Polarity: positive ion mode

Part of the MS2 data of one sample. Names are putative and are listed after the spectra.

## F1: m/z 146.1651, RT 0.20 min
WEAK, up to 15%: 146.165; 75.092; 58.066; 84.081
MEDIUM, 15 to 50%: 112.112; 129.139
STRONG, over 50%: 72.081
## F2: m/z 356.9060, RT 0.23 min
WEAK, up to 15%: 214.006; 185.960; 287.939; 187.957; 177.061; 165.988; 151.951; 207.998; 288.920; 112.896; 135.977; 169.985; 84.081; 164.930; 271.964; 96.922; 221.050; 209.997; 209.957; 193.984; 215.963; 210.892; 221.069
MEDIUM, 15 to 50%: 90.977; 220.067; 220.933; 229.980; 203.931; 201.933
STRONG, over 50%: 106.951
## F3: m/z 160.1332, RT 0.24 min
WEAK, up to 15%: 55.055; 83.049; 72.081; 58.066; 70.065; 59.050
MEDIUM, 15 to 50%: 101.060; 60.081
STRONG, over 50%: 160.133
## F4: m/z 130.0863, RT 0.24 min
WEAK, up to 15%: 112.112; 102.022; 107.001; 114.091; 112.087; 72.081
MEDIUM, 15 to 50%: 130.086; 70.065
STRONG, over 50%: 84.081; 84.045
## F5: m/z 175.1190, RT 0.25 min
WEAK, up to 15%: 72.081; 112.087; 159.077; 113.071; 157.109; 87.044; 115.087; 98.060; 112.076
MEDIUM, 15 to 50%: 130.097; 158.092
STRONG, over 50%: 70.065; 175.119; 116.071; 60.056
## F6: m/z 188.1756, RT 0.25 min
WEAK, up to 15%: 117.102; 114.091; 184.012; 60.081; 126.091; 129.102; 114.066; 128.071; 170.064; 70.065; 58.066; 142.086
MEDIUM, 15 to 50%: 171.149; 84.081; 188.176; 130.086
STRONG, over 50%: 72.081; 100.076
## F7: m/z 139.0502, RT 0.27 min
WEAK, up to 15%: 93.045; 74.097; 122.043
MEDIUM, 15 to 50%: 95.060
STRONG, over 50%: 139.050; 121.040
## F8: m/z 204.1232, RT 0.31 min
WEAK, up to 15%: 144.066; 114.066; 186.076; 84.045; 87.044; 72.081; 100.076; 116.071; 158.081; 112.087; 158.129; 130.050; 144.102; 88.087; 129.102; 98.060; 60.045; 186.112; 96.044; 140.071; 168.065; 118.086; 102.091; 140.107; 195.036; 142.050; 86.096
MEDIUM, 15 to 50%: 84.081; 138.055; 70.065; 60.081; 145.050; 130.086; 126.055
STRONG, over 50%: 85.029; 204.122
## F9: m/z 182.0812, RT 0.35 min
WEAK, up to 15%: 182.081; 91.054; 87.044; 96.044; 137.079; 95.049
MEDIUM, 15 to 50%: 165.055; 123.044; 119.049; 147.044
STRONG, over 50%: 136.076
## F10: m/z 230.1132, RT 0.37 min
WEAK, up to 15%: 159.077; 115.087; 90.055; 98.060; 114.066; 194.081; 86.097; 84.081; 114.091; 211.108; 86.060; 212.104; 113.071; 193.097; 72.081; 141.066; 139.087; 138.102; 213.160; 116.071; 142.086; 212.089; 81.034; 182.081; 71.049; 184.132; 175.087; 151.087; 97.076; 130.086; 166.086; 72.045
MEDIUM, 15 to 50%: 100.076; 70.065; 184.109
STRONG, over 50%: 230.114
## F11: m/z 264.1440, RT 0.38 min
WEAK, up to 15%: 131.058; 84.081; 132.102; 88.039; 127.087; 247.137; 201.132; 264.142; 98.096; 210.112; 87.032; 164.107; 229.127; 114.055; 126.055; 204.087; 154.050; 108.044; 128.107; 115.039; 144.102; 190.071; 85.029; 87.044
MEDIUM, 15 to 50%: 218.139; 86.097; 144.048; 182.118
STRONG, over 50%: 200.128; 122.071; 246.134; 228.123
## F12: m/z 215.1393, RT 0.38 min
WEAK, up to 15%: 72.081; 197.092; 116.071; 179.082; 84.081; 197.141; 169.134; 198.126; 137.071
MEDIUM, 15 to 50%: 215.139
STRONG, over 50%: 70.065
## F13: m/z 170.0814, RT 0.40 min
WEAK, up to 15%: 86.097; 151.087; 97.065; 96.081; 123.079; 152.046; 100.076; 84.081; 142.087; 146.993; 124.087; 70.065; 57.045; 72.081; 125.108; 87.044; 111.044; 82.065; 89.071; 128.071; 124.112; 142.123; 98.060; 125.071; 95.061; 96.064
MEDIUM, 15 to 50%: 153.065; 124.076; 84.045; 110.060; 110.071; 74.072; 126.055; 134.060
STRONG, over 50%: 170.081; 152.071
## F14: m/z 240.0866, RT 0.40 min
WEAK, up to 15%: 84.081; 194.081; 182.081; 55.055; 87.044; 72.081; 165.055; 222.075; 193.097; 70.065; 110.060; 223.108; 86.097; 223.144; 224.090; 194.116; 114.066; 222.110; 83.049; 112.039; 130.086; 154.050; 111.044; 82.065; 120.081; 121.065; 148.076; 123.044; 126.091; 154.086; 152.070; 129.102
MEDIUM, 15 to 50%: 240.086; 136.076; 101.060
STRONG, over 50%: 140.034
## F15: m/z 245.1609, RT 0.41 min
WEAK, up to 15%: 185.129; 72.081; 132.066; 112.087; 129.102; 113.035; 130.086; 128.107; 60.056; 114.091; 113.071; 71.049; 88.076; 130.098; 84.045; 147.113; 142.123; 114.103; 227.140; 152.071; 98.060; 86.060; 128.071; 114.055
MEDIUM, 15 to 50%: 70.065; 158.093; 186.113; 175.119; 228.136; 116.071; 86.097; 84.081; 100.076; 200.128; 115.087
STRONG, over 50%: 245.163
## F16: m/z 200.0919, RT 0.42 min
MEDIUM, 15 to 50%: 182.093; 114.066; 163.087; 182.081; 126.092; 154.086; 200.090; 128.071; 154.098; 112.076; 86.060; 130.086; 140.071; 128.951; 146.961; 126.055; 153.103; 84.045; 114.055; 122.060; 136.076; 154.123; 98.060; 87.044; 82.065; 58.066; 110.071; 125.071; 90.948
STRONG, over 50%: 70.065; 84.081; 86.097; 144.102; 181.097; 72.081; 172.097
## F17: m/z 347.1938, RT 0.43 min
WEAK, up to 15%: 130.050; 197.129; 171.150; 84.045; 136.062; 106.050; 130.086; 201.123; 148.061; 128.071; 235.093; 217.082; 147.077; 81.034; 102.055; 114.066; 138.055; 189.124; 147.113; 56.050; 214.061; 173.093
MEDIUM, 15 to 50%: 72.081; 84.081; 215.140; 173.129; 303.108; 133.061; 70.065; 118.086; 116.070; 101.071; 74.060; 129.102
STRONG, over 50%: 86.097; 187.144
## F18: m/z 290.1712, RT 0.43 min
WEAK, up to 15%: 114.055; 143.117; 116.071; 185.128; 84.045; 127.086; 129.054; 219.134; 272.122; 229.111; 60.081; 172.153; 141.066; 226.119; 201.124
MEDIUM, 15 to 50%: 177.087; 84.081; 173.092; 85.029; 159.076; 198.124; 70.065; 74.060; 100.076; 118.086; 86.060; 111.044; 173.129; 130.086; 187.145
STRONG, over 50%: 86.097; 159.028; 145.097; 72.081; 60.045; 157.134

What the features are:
F1 (146.1651): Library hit: spermidine; C7H19N3; [M+H]+; C(CCN)NCCCCN. Belongs to Organic nitrogen compounds / Organonitrogen compounds.
Annotated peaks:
58.066: C3H8N+ loss of C4H12N2
72.081: C4H10N+ (piece *CCCCN)
75.092: C3H11N2+ loss of C4H9N
129.139: C7H17N2+ loss of NH3
146.165: C7H20N3+ (precursor)
F2 (356.9060): Unknown.
F3 (160.1332): The ion is C8H18NO2+.
Annotated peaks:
55.055: C4H7+
58.066: C3H8N+
60.081: C3H10N+
72.081: C4H10N+ loss of C4H8O2
83.049: C5H7O+ loss of C3H11NO
101.060: C5H9O2+ loss of C3H9N
160.133: C8H18NO2+ (precursor)
F4 (130.0863): The ion is C6H12NO2+. Class: Carboxylic acids and derivatives.
Annotated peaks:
70.065: C4H8N+ loss of C2H4O2
84.045: C4H6NO+ loss of C2H6O
84.081: C5H10N+ loss of CH2O2
130.086: C6H12NO2+ (precursor)
F5 (175.1190): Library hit: Arginine; C6H14N4O2; [M+H]+; N=C(N)NCCCC(N)C(=O)O. (Organic acids and derivatives / Carboxylic acids and derivatives).
Annotated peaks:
70.065: C4H8N+
72.081: C4H10N+
98.060: C5H8NO+ loss of CH7N3O
112.087: C5H10N3+ loss of CH5NO2
113.071: C5H9N2O+ loss of CH6N2O
115.087: C5H11N2O+ loss of CH4N2O
116.071: C5H10NO2+ (piece *CCCC(N)C(=O)O)
130.097: C5H12N3O+ loss of CH3NO
157.109: C6H13N4O+ loss of H2O
158.092: C6H12N3O2+ loss of NH3
175.119: C6H15N4O2+ (precursor)
F6 (188.1756): [M+H]+ of N1-Acetylspermidine (C9H21N3O); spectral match. CC(=O)NCCCNCCCCN. Belongs to Organic acids and derivatives / Carboximidic acids and derivatives.
Annotated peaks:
58.066: C3H8N+
60.081: C3H10N+
70.065: C4H8N+
72.081: C4H10N+ (piece *CCCCN)
84.081: C5H10N+
100.076: C5H10NO+ (piece *CCCNC(C)=O)
114.091: C6H12NO+ loss of C3H10N2
117.102: C5H13N2O+ (piece *NCCCNC(C)=O)
129.102: C6H13N2O+ (piece *CNCCCNC(C)=O)
171.149: C9H19N2O+ loss of NH3
188.176: C9H22N3O+ (precursor)
F7 (139.0502): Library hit: Urocanic acid; C6H6N2O2; [M+H]+; O=C(O)C=Cc1c[nH]cn1. (Organoheterocyclic compounds / Azoles).
Annotated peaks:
93.045: C5H5N2+ loss of CH2O2
95.060: C5H7N2+ loss of CO2
121.040: C6H5N2O+ loss of H2O
139.050: C6H7N2O2+ (precursor)
F8 (204.1232): The ion is C9H18NO4+.
Annotated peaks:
60.045: C2H6NO+
60.081: C3H10N+
70.065: C4H8N+
72.081: C4H10N+
84.045: C4H6NO+
84.081: C5H10N+
85.029: C4H5O2+
87.044: C4H7O2+
96.044: C5H6NO+
98.060: C5H8NO+
100.076: C5H10NO+
102.091: C5H12NO+
116.071: C5H10NO2+ loss of C4H8O2
118.086: C5H12NO2+ loss of C4H6O2
126.055: C6H8NO2+ loss of C3H10O2
130.050: C5H8NO3+ loss of C4H10O
130.086: C6H12NO2+ loss of C3H6O2
138.055: C7H8NO2+ loss of C2H10O2
140.071: C7H10NO2+ loss of C2H8O2
144.066: C6H10NO3+ loss of C3H8O
144.102: C7H14NO2+ loss of C2H4O2
145.050: C6H9O4+ loss of C3H9N
158.081: C7H12NO3+ loss of C2H6O
186.112: C9H16NO3+ loss of H2O
204.122: C9H18NO4+ (precursor)
F9 (182.0812): Level 2: Tyrosine | C9H11NO3 | [M+H]+ | C(=O)(O)C(N)Cc1ccc(O)cc1. Compound class: Organic acids and derivatives > Carboxylic acids and derivatives.
Annotated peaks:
91.054: C7H7+ loss of C2H5NO3
95.049: C6H7O+ loss of C3H5NO2
119.049: C8H7O+ loss of CH5NO2
123.044: C7H7O2+ loss of C2H5NO
136.076: C8H10NO+ loss of CH2O2
147.044: C9H7O2+ loss of H2O + NH3
165.055: C9H9O3+ loss of NH3
182.081: C9H12NO3+ (precursor)
F10 (230.1132): The ion is C9H16N3O4+.
Annotated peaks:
70.065: C4H8N+
71.049: C4H7O+
72.045: C3H6NO+
72.081: C4H10N+
81.034: C5H5O+
84.081: C5H10N+
86.060: C4H8NO+
86.097: C5H12N+
90.055: C3H8NO2+
97.076: C5H9N2+
98.060: C5H8NO+
100.076: C5H10NO+
113.071: C5H9N2O+
114.066: C4H8N3O+
114.091: C6H12NO+
115.087: C5H11N2O+
116.071: C5H10NO2+
130.086: C6H12NO2+
138.102: C7H12N3+ loss of C2H4O4
139.087: C7H11N2O+ loss of C2H5NO3
141.066: C6H9N2O2+ loss of C3H7NO2
142.086: C7H12NO2+ loss of C2H4N2O2
151.087: C8H11N2O+ loss of CH5NO3
159.077: C6H11N2O3+ loss of C3H5NO
184.109: C8H14N3O2+ loss of CH2O2
212.104: C9H14N3O3+ loss of H2O
230.114: C9H16N3O4+ (precursor)
F11 (264.1440): Ion C11H22NO6+, likely [M+H]+ of C11H21NO6; structure open. Class: Carboxylic acids and derivatives.
Annotated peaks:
84.081: C5H10N+
86.097: C5H12N+
88.039: C3H6NO2+
98.096: C6H12N+
114.055: C5H8NO2+
126.055: C6H8NO2+
132.102: C6H14NO2+
164.107: C10H14NO+
182.118: C10H16NO2+ loss of CH6O4
200.128: C10H18NO3+ loss of CH2O2 + H2O
210.112: C11H16NO3+ loss of 3 H2O
218.139: C10H20NO4+ loss of CH2O2
228.123: C11H18NO4+ loss of 2 H2O
246.134: C11H20NO5+ loss of H2O
264.142: C11H22NO6+ (precursor)
Candidates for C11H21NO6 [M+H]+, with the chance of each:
CC(C)CC(NCC(=O)C(O)C(O)CO)C(=O)O, p=19%
CC(C)CC(NCC1(O)OCC(O)C1O)C(=O)O (in silico), p=6%
other, p=75%
F12 (215.1393): The ion is C10H19N2O3+. Class: Carboxylic acids and derivatives.
Annotated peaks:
70.065: C4H8N+
72.081: C4H10N+
84.081: C5H10N+
116.071: C5H10NO2+ loss of C5H9NO
215.139: C10H19N2O3+ (precursor)
F13 (170.0814): The ion is C8H12NO3+.
Annotated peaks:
70.065: C4H8N+
72.081: C4H10N+ loss of C4H2O3
82.065: C5H8N+ loss of C3H4O3
84.045: C4H6NO+ loss of C4H6O2
84.081: C5H10N+ loss of C3H2O3
86.097: C5H12N+ loss of C3O3
87.044: C4H7O2+ loss of C4H5NO
96.081: C6H10N+ loss of C2H2O3
97.065: C6H9O+ loss of C2H3NO2
98.060: C5H8NO+ loss of C3H4O2
100.076: C5H10NO+ loss of C3H2O2
110.060: C6H8NO+ loss of C2H4O2
111.044: C6H7O2+ loss of C2H5NO
124.076: C7H10NO+ loss of CH2O2
126.055: C6H8NO2+ loss of C2H4O
128.071: C6H10NO2+ loss of C2H2O
134.060: C8H8NO+ loss of 2 H2O
142.087: C7H12NO2+ loss of CO
152.071: C8H10NO2+ loss of H2O
170.081: C8H12NO3+ (precursor)
Candidates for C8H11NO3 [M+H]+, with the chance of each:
pyridoxine, Cc1ncc(CO)c(CO)c1O, p=7%
3-(dimethylaminomethylidene)-5-methyloxolane-2,4-dione, CC1OC(=O)C(=CN(C)C)C1=O, p=5%
other, p=88%
F14 (240.0866): Ion C11H14NO5+, likely [M+H]+ of C11H13NO5; structure open.
Annotated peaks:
55.055: C4H7+
70.065: C4H8N+
72.081: C4H10N+
82.065: C5H8N+
83.049: C5H7O+
84.081: C5H10N+
87.044: C4H7O2+
101.060: C5H9O2+
110.060: C6H8NO+
111.044: C6H7O2+
112.039: C5H6NO2+
120.081: C8H10N+
121.065: C8H9O+
136.076: C8H10NO+
140.034: C6H6NO3+
148.076: C9H10NO+ loss of C2H4O4
154.050: C7H8NO3+ loss of C4H6O2
165.055: C9H9O3+ loss of C2H5NO2
182.081: C9H12NO3+ loss of C2H2O2
194.081: C10H12NO3+ loss of CH2O2
222.075: C11H12NO4+ loss of H2O
240.086: C11H14NO5+ (precursor)
F15 (245.1609): C10H20N4O3, [M+H]+: C4:0 N-Acyl Arginine or an isomer (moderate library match). CCCC(=O)NC(CCCN=C(N)N)C(=O)O.
Annotated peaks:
70.065: C4H8N+
71.049: C4H7O+
72.081: C4H10N+
88.076: C4H10NO+
98.060: C5H8NO+
100.076: C5H10NO+
112.087: C5H10N3+
113.071: C5H9N2O+
114.103: C5H12N3+
115.087: C5H11N2O+
116.071: C5H10NO2+
130.098: C5H12N3O+
142.123: C8H16NO+
158.093: C6H12N3O2+ loss of C4H9NO
175.119: C6H15N4O2+ loss of C4H6O
185.129: C9H17N2O2+ loss of CH4N2O
186.113: C9H16NO3+ loss of CH5N3
245.163: C10H21N4O3+ (precursor)
F16 (200.0919): The ion is C9H14NO4+.
Annotated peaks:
58.066: C3H8N+
70.065: C4H8N+
72.081: C4H10N+
82.065: C5H8N+
84.045: C4H6NO+
84.081: C5H10N+
86.060: C4H8NO+
86.097: C5H12N+
87.044: C4H7O2+
98.060: C5H8NO+
112.076: C6H10NO+ loss of C3H4O3
114.055: C5H8NO2+ loss of C4H6O2
122.060: C7H8NO+ loss of C2H6O3
126.055: C6H8NO2+ loss of C3H6O2
126.092: C7H12NO+ loss of C2H2O3
128.071: C6H10NO2+ loss of C3H4O2
130.086: C6H12NO2+ loss of C3H2O2
136.076: C8H10NO+ loss of CH2O2 + H2O
140.071: C7H10NO2+ loss of C2H4O2
144.102: C7H14NO2+ loss of C2O2
154.086: C8H12NO2+ loss of CH2O2
172.097: C8H14NO3+ loss of CO
182.081: C9H12NO3+ loss of H2O
200.090: C9H14NO4+ (precursor)
F17 (347.1938): Ion C14H27N4O6+, likely [M+H]+ of C14H26N4O6; structure open.
Annotated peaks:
56.050: C3H6N+
70.065: C4H8N+
72.081: C4H10N+
74.060: C3H8NO+
81.034: C5H5O+
84.045: C4H6NO+
84.081: C5H10N+
86.097: C5H12N+
101.071: C4H9N2O+
102.055: C4H8NO2+
106.050: C3H8NO3+
114.066: C4H8N3O+
116.070: C5H10NO2+
118.086: C5H12NO2+
128.071: C6H10NO2+
129.102: C6H13N2O+
130.050: C5H8NO3+
130.086: C6H12NO2+
133.061: C4H9N2O3+
138.055: C7H8NO2+
147.077: C5H11N2O3+
147.113: C6H15N2O2+
148.061: C5H10NO4+
171.150: C9H19N2O+
173.093: C7H13N2O3+
173.129: C8H17N2O2+
187.144: C9H19N2O2+
189.124: C8H17N2O3+
197.129: C10H17N2O2+
201.123: C9H17N2O3+
215.140: C10H19N2O3+
217.082: C8H13N2O5+
235.093: C8H15N2O6+
F18 (290.1712): Ion C12H24N3O5+, likely [M+H]+ of C12H23N3O5; structure open.
Annotated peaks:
60.045: C2H6NO+
60.081: C3H10N+
70.065: C4H8N+
72.081: C4H10N+
74.060: C3H8NO+
84.045: C4H6NO+
84.081: C5H10N+
85.029: C4H5O2+
86.060: C4H8NO+
86.097: C5H12N+
100.076: C5H10NO+
111.044: C6H7O2+
114.055: C5H8NO2+
116.071: C5H10NO2+
118.086: C5H12NO2+
127.086: C6H11N2O+
129.054: C6H9O3+
130.086: C6H12NO2+
141.066: C6H9N2O2+
143.117: C7H15N2O+
145.097: C6H13N2O2+
157.134: C8H17N2O+
159.028: C4H5N3O4+•
159.076: C6H11N2O3+
173.092: C7H13N2O3+
173.129: C8H17N2O2+
177.087: C6H13N2O4+
185.128: C9H17N2O2+
187.145: C9H19N2O2+
198.124: C9H16N3O2+ loss of C3H8O3
201.124: C9H17N2O3+ loss of C3H7NO2
219.134: C9H19N2O4+ loss of C3H5NO
226.119: C10H16N3O3+ loss of C2H8O2
Candidates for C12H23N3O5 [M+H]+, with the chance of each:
Leu-Ala-Ser, CC(C)CC(N)C(=O)NC(C)C(=O)NC(CO)C(=O)O, p=14%
other, p=86%
